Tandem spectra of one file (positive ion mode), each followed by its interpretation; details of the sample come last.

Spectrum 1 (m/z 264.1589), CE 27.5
97.065 (100, C6H9O+ (loss of C9H13NO2)), 264.159 (65, precursor), 137.060 (65, C8H9O2+ (loss of C7H13NO)), 233.117 (50, C14H17O3+ (loss of CH5N)), 79.055 (13, C6H7+ (loss of C9H15NO3)), 189.091 (12, C12H13O2+ (loss of C3H9NO)), 91.055 (12, C7H7+ (loss of C8H15NO3)), 69.071 (11, C5H9+ (loss of C10H13NO3)), 119.049 (8, C8H7O+ (loss of C7H15NO2)), 247.132 (6, C15H19O3+ (loss of NH3)), 147.044 (6, C9H7O2+ (loss of C6H15NO)), 215.106 (4, C14H15O2+ (loss of CH7NO))
ID: Composition C15H22NO3+; not identified further.

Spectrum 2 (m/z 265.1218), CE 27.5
265.122 (100, precursor), 250.098 (51, C17H14O2+•), 235.075 (48, C16H11O2+ (loss of C2H6)), 234.104 (38, C17H14O+•), 219.080 (16, C16H11O+ (loss of C2H6O)), 191.085 (13, C15H11+ (loss of C3H6O2)), 207.080 (13, C15H11O+ (loss of C3H6O)), 179.085 (10, C14H11+ (loss of C4H6O2)), 236.082 (8), 218.072 (8, C16H10O+•), 221.095 (8, C16H13O+ (loss of C2H4O)), 203.085 (8, C16H11+ (loss of C2H6O2)), 233.096 (8, C17H13O+ (loss of CH4O)), 221.060 (7, C15H9O2+ (loss of C3H8)), 190.077 (5), 205.101 (4, C16H13+ (loss of C2H4O2)), 217.065 (4, C16H9O+ (loss of C2H8O)), 249.091 (4, C17H13O2+ (loss of CH4))
ID: Composition C18H17O2+; not identified further.

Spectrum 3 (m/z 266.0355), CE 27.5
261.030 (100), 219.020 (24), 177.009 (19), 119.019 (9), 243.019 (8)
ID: No confident match or formula.

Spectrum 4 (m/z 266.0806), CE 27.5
251.057 (100, C15H9NO3+•), 266.081 (96, precursor), 195.068 (12, C13H9NO+•), 167.073 (8)
ID: Composition C16H12NO3+; not identified further.

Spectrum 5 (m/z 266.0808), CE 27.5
266.081 (100, precursor), 251.057 (60, C15H9NO3+•), 195.068 (7, C13H9NO+•), 167.073 (4)
ID: Composition C16H12NO3+; not identified further.

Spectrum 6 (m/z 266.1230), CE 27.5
231.086 (100, C10H15O6+ (loss of H2O + NH3)), 87.008 (84, C3H3O3+ (loss of C7H17NO4)), 105.018 (67, C3H5O4+ (loss of C7H15NO3)), 127.075 (25, C7H11O2+ (loss of C3H9NO5)), 81.070 (19, C6H9+ (loss of C4H11NO7)), 109.065 (14, C7H9O+ (loss of C3H11NO6)), 109.029 (11, C6H5O2+ (loss of C4H15NO5)), 99.081 (10, C6H11O+ (loss of C4H9NO6)), 55.055 (9, C4H7+), 145.086 (7, C7H13O3+ (loss of C3H7NO4)), 203.091 (7), 83.086 (6, C6H11+ (loss of C4H9NO7)), 117.091 (5, C6H13O2+ (loss of C4H7NO5)), 83.050 (4, C5H7O+ (loss of C5H13NO6))
ID: Ion C10H20NO7+, likely [M+NH4]+ of C10H16O7; structure open.

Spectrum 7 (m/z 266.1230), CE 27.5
231.086 (100, C10H15O6+ (loss of H2O + NH3)), 87.008 (82, C3H3O3+ (loss of C7H17NO4)), 105.019 (66, C3H5O4+ (loss of C7H15NO3)), 127.075 (28, C7H11O2+ (loss of C3H9NO5)), 81.070 (16, C6H9+ (loss of C4H11NO7)), 109.065 (14, C7H9O+ (loss of C3H11NO6)), 145.086 (11, C7H13O3+ (loss of C3H7NO4)), 109.029 (11, C6H5O2+ (loss of C4H15NO5)), 99.081 (9, C6H11O+ (loss of C4H9NO6)), 55.055 (8, C4H7+), 203.091 (6, C9H15O5+ (loss of CH5NO2)), 83.086 (6, C6H11+ (loss of C4H9NO7)), 117.091 (4, C6H13O2+ (loss of C4H7NO5))
ID: Ion C10H20NO7+, likely [M+NH4]+ of C10H16O7; structure open.

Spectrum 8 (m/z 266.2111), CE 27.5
266.211 (100, precursor), 71.086 (40, C5H11+ (loss of C11H17NO2)), 57.071 (30, C4H9+), 95.086 (24, C7H11+ (loss of C9H17NO2)), 81.070 (23, C6H9+ (loss of C10H19NO2)), 85.102 (22, C6H13+ (loss of C10H15NO2)), 155.143 (19, C10H19O+ (loss of C6H9NO)), 251.057 (16), 67.055 (9, C5H7+ (loss of C11H21NO2)), 112.076 (5, C6H10NO+ (loss of C10H18O)), 137.132 (5, C10H17+ (loss of C6H11NO2)), 69.070 (4, C5H9+ (loss of C11H19NO2)), 81.034 (4, C5H5O+ (loss of C11H23NO)), 217.064 (3), 94.065 (3, C6H8N+ (loss of C10H20O2)), 79.055 (3, C6H7+ (loss of C10H21NO2)), 83.086 (2, C6H11+ (loss of C10H17NO2)), 195.067 (2)
ID: Composition C16H28NO2+; not identified further.

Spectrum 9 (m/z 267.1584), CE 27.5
81.034 (100, C5H5O+ (loss of C10H18O3)), 267.159 (81, precursor), 91.055 (25, C7H7+ (loss of C8H16O4)), 193.122 (23, C12H17O2+ (loss of C3H6O2)), 95.050 (22, C6H7O+ (loss of C9H16O3)), 57.034 (22, C3H5O+), 81.070 (22, C6H9+ (loss of C9H14O4)), 105.070 (19, C8H9+ (loss of C7H14O4)), 67.055 (18, C5H7+), 79.055 (15, C6H7+ (loss of C9H16O4)), 83.086 (15, C6H11+ (loss of C9H12O4)), 119.086 (15, C9H11+ (loss of C6H12O4)), 93.070 (14, C7H9+ (loss of C8H14O4)), 157.101 (12, C12H13+ (loss of C3H10O4)), 175.112 (11, C12H15O+ (loss of C3H8O3)), 147.117 (11, C11H15+ (loss of C4H8O4)), 129.070 (9, C10H9+ (loss of C5H14O4)), 131.085 (9, C10H11+ (loss of C5H12O4))
ID: Ion C15H23O4+, likely [M+H]+ of C15H22O4; structure open.
Chance of each structure for C15H22O4 [M+H]+: O=C(CCCCCCCc1ccco1)OCC1CO1 (in silico) (0.14); not listed (0.86)

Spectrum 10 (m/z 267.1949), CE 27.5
81.034 (100, C5H5O+ (loss of C11H22O2)), 71.086 (47, C5H11+ (loss of C11H16O3)), 57.071 (34, C4H9+), 95.086 (28, C7H11+ (loss of C9H16O3)), 81.070 (25, C6H9+ (loss of C10H18O3)), 235.169 (22, C15H23O2+ (loss of CH4O)), 155.143 (19, C10H19O+ (loss of C6H8O2)), 91.055 (19, C7H7+ (loss of C9H20O3)), 85.102 (18, C6H13+ (loss of C10H14O3)), 95.050 (17, C6H7O+ (loss of C10H20O2)), 135.117 (17, C10H15+ (loss of C6H12O3)), 67.055 (17, C5H7+), 69.071 (16, C5H9+ (loss of C11H18O3)), 207.174 (16, C14H23O+ (loss of C2H4O2)), 193.122 (13, C12H17O2+ (loss of C4H10O)), 79.055 (13, C6H7+ (loss of C10H20O3)), 83.086 (12, C6H11+ (loss of C10H16O3)), 53.039 (12, C4H5+)
ID: Composition C16H27O3+; not identified further.
Chance of each structure for C16H26O3 [M+H]+: 1-[5-(methoxymethyl)furan-2-yl]decan-1-one, CCCCCCCCCC(=O)c1ccc(COC)o1 (0.06); not listed (0.94)

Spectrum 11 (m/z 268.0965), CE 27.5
193.065 (100, C14H9O+ (loss of C2H5NO2)), 268.096 (68, precursor), 165.070 (46, C13H9+ (loss of C3H5NO3)), 251.070 (40, C16H11O3+ (loss of NH3)), 167.085 (6, C13H11+ (loss of C3H3NO3)), 225.092 (4, C15H13O2+ (loss of HNCO))
ID: Composition C16H14NO3+; not identified further.

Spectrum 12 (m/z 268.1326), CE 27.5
251.106 (100, C17H15O2+ (loss of NH3)), 191.085 (98, C15H11+ (loss of C2H7NO2)), 219.080 (77, C16H11O+ (loss of CH7NO)), 236.083 (16, C16H12O2+•), 268.133 (15, precursor), 190.078 (10, C15H10+•), 220.088 (10, C16H12O+•), 208.088 (5)
ID: C17H17NO2, seen as [M+H]+. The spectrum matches 1-methoxy-5,6,6a,7-tetrahydro-4H-dibenzo[de,g]quinolin-2-ol, COc1c(O)cc2c3c1-c1ccccc1CC3NCC2 (MSI level 2). Belongs to Aporphines. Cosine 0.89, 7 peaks.

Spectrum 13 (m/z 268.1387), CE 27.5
89.060 (100, C4H9O2+ (loss of C6H13NO5)), 136.062 (94), 206.117 (47), 85.029 (33, C4H5O2+ (loss of C6H17NO5)), 71.050 (18, C4H7O+ (loss of C6H15NO6)), 151.058 (15), 145.049 (10, C6H9O4+ (loss of C4H13NO3)), 150.055 (9, C8H8NO2+ (loss of C2H14O5)), 177.078 (9), 250.143 (8), 69.034 (6, C4H5O+ (loss of C6H17NO6)), 97.029 (6, C5H5O2+ (loss of C5H17NO5)), 138.055 (5), 127.039 (5, C6H7O3+ (loss of C4H15NO4)), 61.029 (4, C2H5O2+)
ID: Ion C10H22NO7+, likely [M+NH4]+ of C10H18O7; structure open.

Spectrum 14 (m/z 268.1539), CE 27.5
206.117 (100, C12H16NO2+ (loss of C2H6O2)), 268.154 (39, precursor), 177.078 (23, C10H11NO2+•), 250.144 (18, C14H20NO3+ (loss of H2O))
ID: Tentative composition C14H22NO4+.

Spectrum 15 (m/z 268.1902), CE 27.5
226.180 (100, C13H24NO2+ (loss of C2H2O)), 84.045 (28, C4H6NO+ (loss of C11H20O2)), 110.060 (25, C6H8NO+ (loss of C9H18O2)), 82.066 (17, C5H8N+ (loss of C10H18O3)), 208.170 (8, C13H22NO+ (loss of C2H4O2)), 136.061 (6), 227.164 (5, C13H23O3+ (loss of C2H3N)), 268.188 (4, precursor)
ID: Composition C15H26NO3+; not identified further.

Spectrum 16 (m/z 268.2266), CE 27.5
250.216 (100, C16H28NO+ (loss of H2O)), 268.227 (80, precursor), 71.086 (28, C5H11+ (loss of C11H19NO2)), 57.071 (22, C4H9+), 70.066 (21, C4H8N+ (loss of C12H22O2)), 96.081 (19, C6H10N+ (loss of C10H20O2)), 81.070 (18, C6H9+ (loss of C10H21NO2)), 95.086 (18, C7H11+ (loss of C9H19NO2)), 124.076 (17, C7H10NO+ (loss of C9H20O)), 85.102 (16, C6H13+ (loss of C10H17NO2)), 155.143 (10, C10H19O+ (loss of C6H11NO)), 79.055 (9, C6H7+ (loss of C10H23NO2)), 67.055 (9, C5H7+), 136.062 (8), 72.081 (6, C4H10N+ (loss of C12H20O2)), 69.071 (6, C5H9+ (loss of C11H21NO2)), 251.107 (6), 191.085 (6)
ID: Composition C16H30NO2+; not identified further.

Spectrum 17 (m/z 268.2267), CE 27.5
250.216 (100, C16H28NO+ (loss of H2O)), 106.065 (9, C7H8N+ (loss of C9H22O2)), 96.081 (5, C6H10N+ (loss of C10H20O2))
ID: Composition C16H30NO2+; not identified further.

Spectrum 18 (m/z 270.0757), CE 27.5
270.076 (100, precursor), 137.023 (42, C7H5O3+ (loss of C8H7NO)), 252.065 (11, C15H10NO3+ (loss of H2O)), 224.070 (7, C14H10NO2+ (loss of CH2O2)), 107.049 (6, C7H7O+ (loss of C8H5NO3)), 196.076 (6, C13H10NO+ (loss of C2H2O3)), 206.060 (4), 121.029 (2), 81.034 (2, C5H5O+ (loss of C10H7NO3)), 127.039 (2), 181.065 (2, C13H9O+ (loss of C2H3NO3))
ID: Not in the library, but it fragments like 6,2',3'-trihydroxyflavone (O=c1cc(-c2cccc(O)c2O)oc2ccc(O)cc12) offset by -0.9840 = +HN -O. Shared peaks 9, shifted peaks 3. Formula C15H11NO4, [M+H]+. The scaffold is a hypothesis.

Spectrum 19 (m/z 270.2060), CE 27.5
270.206 (100, precursor), 224.201 (43, C14H26NO+ (loss of CH2O2)), 206.190 (13, C14H24N+ (loss of CH2O2 + H2O)), 98.060 (9, C5H8NO+ (loss of C10H20O2)), 71.086 (7, C5H11+ (loss of C10H17NO3)), 70.066 (6, C4H8N+), 116.071 (6, C5H10NO2+ (loss of C10H18O)), 57.071 (5, C4H9+), 81.070 (5, C6H9+ (loss of C9H19NO3)), 95.086 (5, C7H11+ (loss of C8H17NO3)), 94.066 (4, C6H8N+ (loss of C9H20O3)), 67.055 (3, C5H7+), 85.102 (3, C6H13+ (loss of C9H15NO3)), 69.071 (3, C5H9+), 70.029 (3, C3H4NO+), 80.050 (3, C5H6N+ (loss of C10H22O3)), 108.081 (2, C7H10N+ (loss of C8H18O3)), 55.055 (2, C4H7+)
ID: Ion C15H28NO3+, likely [M+H]+ of C15H27NO3; structure open.

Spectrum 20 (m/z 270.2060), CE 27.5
270.206 (100, precursor), 88.076 (15, C4H10NO+ (loss of C11H18O2)), 252.196 (11, C15H26NO2+ (loss of H2O)), 154.086 (8, C8H12NO2+ (loss of C7H16O)), 128.071 (8, C6H10NO2+ (loss of C9H18O)), 105.034 (5, C7H5O+ (loss of C8H23NO2)), 81.070 (4, C6H9+ (loss of C9H19NO3)), 98.060 (3, C5H8NO+ (loss of C10H20O2)), 95.086 (3, C7H11+ (loss of C8H17NO3)), 57.071 (3, C4H9+), 67.055 (3, C5H7+), 116.071 (3, C5H10NO2+ (loss of C10H18O)), 70.066 (3, C4H8N+), 69.071 (2, C5H9+), 72.045 (2, C3H6NO+ (loss of C12H22O2)), 108.081 (2, C7H10N+ (loss of C8H18O3)), 126.091 (2, C7H12NO+ (loss of C8H16O2)), 74.061 (2, C3H8NO+ (loss of C12H20O2))
ID: Composition C15H28NO3+; not identified further.

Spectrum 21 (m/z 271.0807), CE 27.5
109.029 (100, C6H5O2+ (loss of C6H10O5)), 127.039 (56, C6H7O3+ (loss of C6H8O4)), 99.044 (31, C5H7O2+ (loss of C7H8O5)), 81.034 (30, C5H5O+ (loss of C7H10O6)), 69.034 (22, C4H5O+), 97.029 (14, C5H5O2+ (loss of C7H10O5)), 85.029 (12, C4H5O2+ (loss of C8H10O5)), 53.039 (12), 73.029 (12), 103.039 (5), 71.050 (5), 145.050 (4, C6H9O4+ (loss of C6H6O3)), 271.082 (4, precursor)
ID: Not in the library, but it fragments like 4,6-O-Benzylidene-D-glucopyranose (OC1OC2COC(c3ccccc3)OC2C(O)C1O) offset by +1.9793 = +O -CH2. 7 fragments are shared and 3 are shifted. That gives C12H14O7 ([M+H]+). The scaffold is a hypothesis. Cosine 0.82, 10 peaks.

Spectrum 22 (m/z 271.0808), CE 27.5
109.029 (100, C6H5O2+ (loss of C6H10O5)), 127.039 (60, C6H7O3+ (loss of C6H8O4)), 99.044 (32, C5H7O2+ (loss of C7H8O5)), 81.034 (31, C5H5O+ (loss of C7H10O6)), 69.034 (21, C4H5O+), 97.029 (16, C5H5O2+ (loss of C7H10O5)), 85.029 (12, C4H5O2+ (loss of C8H10O5)), 73.029 (10), 53.039 (10), 103.039 (8), 121.028 (5), 145.049 (5, C6H9O4+ (loss of C6H6O3)), 71.050 (5), 271.082 (4, precursor)
ID: Level 3: related to the [M+H]+ ion of 4,6-O-Benzylidene-D-glucopyranose, OC1OC2COC(c3ccccc3)OC2C(O)C1O, with +O -CH2 (+1.9793 Da). (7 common, 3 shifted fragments) Likely C12H14O7, observed as [M+H]+. The formula is firmer than the structure. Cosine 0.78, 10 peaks.

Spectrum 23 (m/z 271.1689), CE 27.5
109.065 (100, C7H9O+ (loss of C11H14O)), 105.070 (61, C8H9+ (loss of C10H14O2)), 213.127 (53, C15H17O+ (loss of C3H6O)), 195.117 (52, C15H15+ (loss of C3H8O2)), 171.117 (49, C13H15+ (loss of C5H8O2)), 135.080 (42, C9H11O+ (loss of C9H12O)), 93.070 (38, C7H9+ (loss of C11H14O2)), 145.101 (38, C11H13+ (loss of C7H10O2)), 271.169 (38, precursor), 95.086 (29, C7H11+ (loss of C11H12O2)), 143.085 (27, C11H11+ (loss of C7H12O2)), 91.055 (25, C7H7+ (loss of C11H16O2)), 211.148 (25, C16H19+ (loss of C2H4O2)), 131.086 (24, C10H11+ (loss of C8H12O2)), 169.101 (23, C13H13+ (loss of C5H10O2)), 107.086 (22, C8H11+ (loss of C10H12O2)), 71.050 (20, C4H7O+), 155.085 (19, C12H11+ (loss of C6H12O2))
ID: Composition C18H23O2+; not identified further.

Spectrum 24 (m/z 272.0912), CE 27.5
137.023 (100, C7H5O3+ (loss of C8H9NO)), 136.076 (58, C8H10NO+ (loss of C7H4O3)), 105.034 (35, C7H5O+ (loss of C8H9NO3)), 122.060 (23, C7H8NO+ (loss of C8H6O3)), 272.091 (10, precursor), 91.055 (9, C7H7+ (loss of C8H7NO4)), 119.049 (7, C8H7O+ (loss of C7H7NO3)), 121.028 (5, C7H5O2+ (loss of C8H9NO2)), 123.044 (4, C7H7O2+ (loss of C8H7NO2))
ID: Ion C15H14NO4+, likely [M+H]+ of C15H13NO4; structure open.
Chance of each structure for C15H13NO4 [M+H]+: 2,5-dihydroxy-N-phenacylbenzamide, O=C(CNC(=O)c1cc(O)ccc1O)c1ccccc1 (0.25); 2,3-dihydroxy-N-phenacylbenzamide, O=C(CNC(=O)c1cccc(O)c1O)c1ccccc1 (0.19); 3,4-dihydroxy-N-phenacylbenzamide, O=C(CNC(=O)c1ccc(O)c(O)c1)c1ccccc1 (0.04); not listed (0.52)

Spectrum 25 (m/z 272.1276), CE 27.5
107.049 (100, C7H7O+ hydroxybenzyl), 272.128 (53, precursor), 255.101 (29, C16H15O3+ (loss of NH3)), 161.060 (18, C10H9O2+ (loss of C6H9NO)), 143.049 (9, C10H7O+ (loss of C6H11NO2)), 123.044 (9, C7H7O2+ (loss of C9H11NO)), 145.065 (7, C10H9O+ (loss of C6H9NO2)), 137.023 (7), 136.076 (6), 121.028 (6), 115.054 (5, C9H7+ (loss of C7H11NO3)), 105.034 (5)
ID: Higenamine, C16H17NO3, [M+H]+, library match (level 2). SMILES Oc1ccc(CC2NCCc3cc(O)c(O)cc32)cc1. (Organoheterocyclic compounds / Isoquinolines and derivatives).

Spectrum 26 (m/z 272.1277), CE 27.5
151.039 (100, C8H7O3+ (loss of C8H11N)), 105.070 (53, C8H9+ (loss of C8H9NO3)), 272.128 (40, precursor), 125.060 (7, C7H9O2+ (loss of C9H9NO)), 110.036 (5), 79.055 (4, C6H7+ (loss of C10H11NO3))
ID: Composition C16H18NO3+; not identified further. Class: Phenols.

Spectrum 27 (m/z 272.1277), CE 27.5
121.029 (100, C7H5O2+ (loss of C9H13NO)), 240.102 (15, C15H14NO2+ (loss of CH4O)), 120.081 (7, C8H10N+ (loss of C8H8O3))
ID: Ion C16H18NO3+, likely [M+H]+ of C16H17NO3; structure open. Class: Benzene and substituted derivatives.

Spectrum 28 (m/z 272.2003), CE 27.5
105.070 (100, C8H9+ (loss of C10H17NO)), 272.201 (55, precursor), 69.071 (23, C5H9+), 148.076 (21, C9H10NO+ (loss of C9H16)), 125.133 (14), 123.117 (12, C9H15+ (loss of C9H11NO)), 81.070 (11, C6H9+ (loss of C12H17NO)), 109.101 (8, C8H13+ (loss of C10H13NO)), 67.055 (7, C5H7+), 83.086 (7, C6H11+ (loss of C12H15NO)), 57.071 (6), 95.050 (6, C6H7O+ (loss of C12H19N)), 151.112 (5, C10H15O+ (loss of C8H11N)), 79.055 (4, C6H7+ (loss of C12H19NO)), 109.065 (4, C7H9O+ (loss of C11H17N))
ID: [M+H]+, C18H25NO, C(C=CCCCCC)=CC(=O)NCCc1ccccc1, N-(2-phenylethyl)deca-2,4-dienamide [level 2]. (Lipids and lipid-like molecules / Fatty Acyls).

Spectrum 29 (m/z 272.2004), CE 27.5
105.070 (100, C8H9+ (loss of C10H17NO)), 272.200 (87, precursor), 81.034 (31, C5H5O+ (loss of C13H21N)), 151.112 (28, C10H15O+ (loss of C8H11N)), 95.049 (18, C6H7O+ (loss of C12H19N)), 67.055 (16, C5H7+), 69.071 (15, C5H9+), 81.070 (15, C6H9+ (loss of C12H17NO)), 79.055 (11, C6H7+ (loss of C12H19NO)), 53.039 (8, C4H5+), 122.096 (7, C8H12N+ (loss of C10H14O)), 83.050 (6, C5H7O+ (loss of C13H19N)), 103.054 (5, C8H7+ (loss of C10H19NO)), 133.101 (4, C10H13+ (loss of C8H13NO)), 93.070 (4, C7H9+ (loss of C11H17NO)), 91.055 (4, C7H7+ benzyl/tropylium)
ID: Neutral formula C18H25NO ([M+H]+); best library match N-(2-phenylethyl)deca-2,4-dienamide, SMILES CCCCCC=CC=CC(=O)NCCc1ccccc1. Compound class: Lipids and lipid-like molecules / Fatty Acyls.

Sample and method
Organism listed for the study: Houttuynia cordata
Acquired on: Q Exactive
Project: Reference metabolome of Houttuynia cordata, several tissues, redundant spectra removed
